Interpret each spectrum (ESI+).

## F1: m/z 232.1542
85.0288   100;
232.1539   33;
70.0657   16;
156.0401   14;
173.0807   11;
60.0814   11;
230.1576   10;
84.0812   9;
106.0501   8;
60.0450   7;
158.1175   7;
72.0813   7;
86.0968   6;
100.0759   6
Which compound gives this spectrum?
Lipid: CAR 4:0 (C11H21NO4, [M+H]+). Retention 21 s.
Assigned peaks: 232.1539 C11H22NO4+ (precursor); 173.0807 C8H13O4+ (C3H9N lost); 158.1175 C8H16NO2+ (C3H6O2 lost); 106.0501 C3H8NO3+ (C8H14O lost); 100.0759 C5H10NO+ (C6H12O3 lost); 86.0968 C5H12N+ (C6H10O4 lost); 85.0288 C4H5O2+ (C7H17NO2 lost); 84.0812 C5H10N+ (C6H12O4 lost); 72.0813 C4H10N+ (C7H12O4 lost); 70.0657 C4H8N+ (C7H14O4 lost); 60.0814 C3H10N+ (C8H12O4 lost); 60.0450 C2H6NO+ (C9H16O3 lost)

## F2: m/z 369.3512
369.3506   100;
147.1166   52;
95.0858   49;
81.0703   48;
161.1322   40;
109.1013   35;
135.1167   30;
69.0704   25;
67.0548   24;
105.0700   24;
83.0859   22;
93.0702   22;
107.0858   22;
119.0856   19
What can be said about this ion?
Precursor ion composition C27H45+; no structure assigned. Retention 22 s.
Assigned peaks: 369.3506 C27H45+ (precursor); 161.1322 C12H17+; 147.1166 C11H15+; 135.1167 C10H15+; 119.0856 C9H11+; 109.1013 C8H13+; 107.0858 C8H11+; 105.0700 C8H9+; 95.0858 C7H11+; 93.0702 C7H9+; 83.0859 C6H11+; 81.0703 C6H9+; 69.0704 C5H9+; 67.0548 C5H7+

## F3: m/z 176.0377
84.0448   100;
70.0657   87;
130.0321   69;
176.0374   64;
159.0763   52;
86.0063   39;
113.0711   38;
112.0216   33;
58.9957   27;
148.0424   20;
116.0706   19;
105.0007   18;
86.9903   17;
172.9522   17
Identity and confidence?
Ion formula C6H10NO3S+; adduct and structure open. Retention 25 s.
Assigned peaks: 176.0374 C6H10NO3S+ (precursor); 148.0424 C5H10NO2S+ (CO lost); 130.0321 C5H8NOS+ (CH2O2 lost); 116.0706 C5H10NO2+ (COS lost); 112.0216 C5H6NS+ (CH2O2 + H2O lost); 105.0007 C3H5O2S+ (C3H5NO lost); 86.9903 C3H3OS+ (C3H7NO2 lost); 86.0063 C3H4NS+ (C3H6O3 lost); 84.0448 C4H6NO+ (C2H4O2S lost); 70.0657 C4H8N+ (C2H2O3S lost); 58.9957 C2H3S+ (C4H7NO3 lost)

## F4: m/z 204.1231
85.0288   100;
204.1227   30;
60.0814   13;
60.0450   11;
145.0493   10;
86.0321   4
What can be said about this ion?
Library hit: Acetylcarnitine; C9H18NO4; [M]+; CC(=O)OC(CC(=O)O)C[N+](C)(C)C. Shorthand CAR 2:0. Belongs to Lipids and lipid-like molecules > Fatty Acyls. Retention 27 s.
Assigned peaks: 204.1227 C9H18NO4+ (precursor); 145.0493 C6H9O4+ (*CC(CC(=O)O)OC(C)=O); 85.0288 C4H5O2+ acylcarnitine marker; 60.0814 C3H10N+ protonated trimethylamine

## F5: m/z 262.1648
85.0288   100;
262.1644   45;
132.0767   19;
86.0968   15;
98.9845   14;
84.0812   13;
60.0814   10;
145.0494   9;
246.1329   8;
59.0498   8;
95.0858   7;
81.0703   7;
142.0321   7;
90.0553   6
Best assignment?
Lipid: CAR 5:0;O (C12H23NO5, [M+H]+). Retention 27 s.
Assigned peaks: 262.1644 C12H24NO5+ (precursor); 246.1329 C11H20NO5+ (CH4 lost); 145.0494 C6H9O4+ (C6H15NO lost); 95.0858 C7H11+ (C5H13NO5 lost); 90.0553 C3H8NO2+ (C9H16O3 lost); 86.0968 C5H12N+ (C7H12O5 lost); 85.0288 C4H5O2+ (C8H19NO3 lost); 84.0812 C5H10N+ (C7H14O5 lost); 81.0703 C6H9+ (C6H15NO5 lost); 60.0814 C3H10N+; 59.0498 C3H7O+

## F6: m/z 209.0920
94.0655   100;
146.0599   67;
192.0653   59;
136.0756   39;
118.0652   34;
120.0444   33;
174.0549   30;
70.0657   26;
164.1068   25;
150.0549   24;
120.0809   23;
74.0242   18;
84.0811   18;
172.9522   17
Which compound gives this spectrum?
Best structure, with high confidence: Kynurenine, Nc1ccccc1C(=O)CC(N)C(=O)O (C10H12N2O3, [M+H]+). Class: Organooxygen compounds. Retention 29 s.
Structure candidates for C10H12N2O3 [M+H]+, most likely first: Kynurenine, Nc1ccccc1C(=O)CC(N)C(=O)O (0.92); not listed (0.08)
Assigned peaks: 192.0653 C10H10NO3+ (NH3 lost); 174.0549 C10H8NO2+ (H2O + NH3 lost); 150.0549 C8H8NO2+ (C2H5NO lost); 146.0599 C9H8NO+ (CH5NO2 lost); 136.0756 C8H10NO+ (*CC(=O)c1ccccc1N); 120.0809 C8H10N+ (C2H3NO3 lost); 120.0444 C7H6NO+ (*C(=O)c1ccccc1N); 118.0652 C8H8N+ (C2H5NO3 lost); 94.0655 C6H8N+ (*c1ccccc1N); 84.0811 C5H10N+ (C5H3NO3 lost); 74.0242 C2H4NO2+ (C8H9NO lost); 70.0657 C4H8N+ (C6H5NO3 lost)

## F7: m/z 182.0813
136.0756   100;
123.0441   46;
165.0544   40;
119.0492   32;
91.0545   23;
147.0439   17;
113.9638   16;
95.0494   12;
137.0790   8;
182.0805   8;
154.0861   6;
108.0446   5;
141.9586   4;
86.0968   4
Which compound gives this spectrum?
Ion formula C9H12NO3+; adduct and structure open. Retention 29 s.
Assigned peaks: 182.0805 C9H12NO3+ (precursor); 165.0544 C9H9O3+ (NH3 lost); 154.0861 C8H12NO2+ (CO lost); 147.0439 C9H7O2+ (H2O + NH3 lost); 136.0756 C8H10NO+ (CH2O2 lost); 123.0441 C7H7O2+ (C2H5NO lost); 119.0492 C8H7O+ (CH5NO2 lost); 108.0446 C6H6NO+ (C3H6O2 lost); 95.0494 C6H7O+ (C3H5NO2 lost); 91.0545 C7H7+ (C2H5NO3 lost)

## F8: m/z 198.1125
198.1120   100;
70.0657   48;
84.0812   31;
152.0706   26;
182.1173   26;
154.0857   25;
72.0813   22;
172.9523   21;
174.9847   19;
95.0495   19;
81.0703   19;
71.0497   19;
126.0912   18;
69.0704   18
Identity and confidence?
Ion formula C10H16NO3+; adduct and structure open. Retention 30 s.
Assigned peaks: 198.1120 C10H16NO3+ (precursor); 154.0857 C8H12NO2+ (C2H4O lost); 152.0706 C8H10NO2+ (C2H6O lost); 126.0912 C7H12NO+ (C3H4O2 lost); 95.0495 C6H7O+ (C4H9NO2 lost); 84.0812 C5H10N+ (C5H6O3 lost); 81.0703 C6H9+ (C4H7NO3 lost); 72.0813 C4H10N+ (C6H6O3 lost); 71.0497 C4H7O+ (C6H9NO2 lost); 70.0657 C4H8N+ (C6H8O3 lost); 69.0704 C5H9+ (C5H7NO3 lost)

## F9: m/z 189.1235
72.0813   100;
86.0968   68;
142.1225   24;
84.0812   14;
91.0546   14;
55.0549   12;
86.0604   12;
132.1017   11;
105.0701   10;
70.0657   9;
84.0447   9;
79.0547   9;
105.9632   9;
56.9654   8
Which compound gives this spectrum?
Likely formula C8H16N2O3 ([M+H]+, ion C8H17N2O3+). Retention 33 s.
Structure candidates for C8H16N2O3 [M+H]+, most likely first: Val-L-Ala, CC(NC(=O)C(N)C(C)C)C(=O)O (0.06); Ala-Val, CC(N)C(=O)NC(C(=O)O)C(C)C (0.04); not listed (0.90)
Assigned peaks: 132.1017 C6H14NO2+ (C2H3NO lost); 91.0546 C7H7+ (CH10N2O3 lost); 86.0968 C5H12N+ (C3H5NO3 lost); 86.0604 C4H8NO+ (C4H9NO2 lost); 84.0812 C5H10N+ (C3H7NO3 lost); 84.0447 C4H6NO+ (C4H11NO2 lost); 79.0547 C6H7+ (C2H10N2O3 lost); 72.0813 C4H10N+ (C4H7NO3 lost); 70.0657 C4H8N+ (C4H9NO3 lost); 55.0549 C4H7+ (C4H10N2O3 lost)

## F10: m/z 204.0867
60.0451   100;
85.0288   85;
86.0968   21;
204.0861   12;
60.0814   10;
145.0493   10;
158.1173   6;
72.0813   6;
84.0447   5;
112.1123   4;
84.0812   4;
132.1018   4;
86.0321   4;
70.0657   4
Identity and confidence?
Ion formula C8H14NO5+; adduct and structure open. Retention 33 s.
Assigned peaks: 204.0861 C8H14NO5+ (precursor); 145.0493 C6H9O4+ (C2H5NO lost); 86.0968 C5H12N+ (C3H2O5 lost); 85.0288 C4H5O2+ (C4H9NO3 lost); 84.0447 C4H6NO+ (C4H8O4 lost); 72.0813 C4H10N+ (C4H4O5 lost); 60.0814 C3H10N+ (C5H4O5 lost); 60.0451 C2H6NO+ (C6H8O4 lost)

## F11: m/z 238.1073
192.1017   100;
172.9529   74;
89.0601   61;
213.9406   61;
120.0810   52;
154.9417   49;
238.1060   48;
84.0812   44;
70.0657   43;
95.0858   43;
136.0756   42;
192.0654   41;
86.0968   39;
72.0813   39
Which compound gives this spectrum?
Ion formula C12H16NO4+; adduct and structure open. Retention 34 s.
Assigned peaks: 238.1060 C12H16NO4+ (precursor); 192.1017 C11H14NO2+ (CH2O2 lost); 192.0654 C10H10NO3+ (C2H6O lost); 136.0756 C8H10NO+ (C4H6O3 lost); 120.0810 C8H10N+ (C4H6O4 lost); 95.0858 C7H11+ (C5H5NO4 lost); 89.0601 C4H9O2+ (C8H7NO2 lost); 86.0968 C5H12N+ (C7H4O4 lost); 84.0812 C5H10N+ (C7H6O4 lost); 72.0813 C4H10N+ (C8H6O4 lost); 70.0657 C4H8N+ (C8H8O4 lost)

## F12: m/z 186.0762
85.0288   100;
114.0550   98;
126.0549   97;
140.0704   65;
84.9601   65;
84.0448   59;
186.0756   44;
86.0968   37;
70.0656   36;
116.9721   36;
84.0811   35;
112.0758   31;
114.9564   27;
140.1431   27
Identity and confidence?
Best ion formula, uncertain: C8H12NO4+. Retention 36 s.
Assigned peaks: 186.0756 C8H12NO4+ (precursor); 140.0704 C7H10NO2+ (CH2O2 lost); 126.0549 C6H8NO2+ (C2H4O2 lost); 114.0550 C5H8NO2+ (C3H4O2 lost); 112.0758 C6H10NO+ (C2H2O3 lost); 86.0968 C5H12N+ (C3O4 lost); 85.0288 C4H5O2+ (C4H7NO2 lost); 84.0811 C5H10N+ (C3H2O4 lost); 84.0448 C4H6NO+ (C4H6O3 lost); 70.0656 C4H8N+ (C4H4O4 lost)

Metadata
Organism: Mus musculus
Acquired on: Q Exactive Plus
Material: oesophagus
Time: 17 days after infection
Strain: C3H/HeJ
Treatment: infected, benznidazole
Health: acute Chagas disease
Method: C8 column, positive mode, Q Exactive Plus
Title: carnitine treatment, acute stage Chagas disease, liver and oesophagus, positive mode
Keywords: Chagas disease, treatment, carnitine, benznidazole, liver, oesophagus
